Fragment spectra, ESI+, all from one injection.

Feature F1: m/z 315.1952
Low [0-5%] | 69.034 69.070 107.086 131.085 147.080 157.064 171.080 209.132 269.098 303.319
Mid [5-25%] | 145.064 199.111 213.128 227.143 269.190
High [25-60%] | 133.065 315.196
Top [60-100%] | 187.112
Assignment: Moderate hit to 1,4a-dimethyl-9-oxo-7-propan-2-yl-3,4,10,10a-tetrahydro-2H-phenanthrene-1-carboxylic acid, CC(C)c1ccc2c(c1)C(=O)CC1C(C)(C(=O)O)CCCC21C; C20H26O3 as [M+H]+. The formula is firmer than the structure. Compound class: Lipids and lipid-like molecules / Prenol lipids. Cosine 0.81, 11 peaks. Retention time: 334 s.
Annotated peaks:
- 315.196 = precursor
- 269.190 = C19H25O+ loss of CH2O2
- 227.143 = C16H19O+ loss of C4H8O2
- 213.128 = C15H17O+
- 209.132 = C16H17+
- 199.111 = C14H15O+
- 187.112 = C13H15O+
- 171.080 = C12H11O+
- 147.080 = C10H11O+
- 131.085 = C10H11+

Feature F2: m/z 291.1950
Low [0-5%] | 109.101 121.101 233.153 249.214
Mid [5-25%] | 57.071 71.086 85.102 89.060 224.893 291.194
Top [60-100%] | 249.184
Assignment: Composition C18H27O3+; not identified further. Retention time: 333 s.
Annotated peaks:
- 291.194 = precursor
- 249.184 = C16H25O2+ loss of C2H2O
- 233.153 = C15H21O2+ loss of C3H6O
- 85.102 = C6H13+
- 71.086 = C5H11+
- 57.071 = C4H9+

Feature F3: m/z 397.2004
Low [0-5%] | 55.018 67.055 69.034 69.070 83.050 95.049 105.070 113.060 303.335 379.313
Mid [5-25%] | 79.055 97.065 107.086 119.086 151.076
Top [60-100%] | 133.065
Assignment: Tentative composition C24H29O5+. Another ion of the same compound would help confirm this. Retention time: 333 s.
Annotated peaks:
- 151.076 = C9H11O2+
- 133.065 = C9H9O+
- 119.086 = C9H11+
- 107.086 = C8H11+
- 97.065 = C6H9O+
- 79.055 = C6H7+

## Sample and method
Source: Bacillus subtilis
Acquired on: Q Exactive HF
Preparation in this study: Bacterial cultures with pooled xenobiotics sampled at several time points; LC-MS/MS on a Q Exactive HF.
Time: time point 0
Method: Q Exactive HF
Dataset: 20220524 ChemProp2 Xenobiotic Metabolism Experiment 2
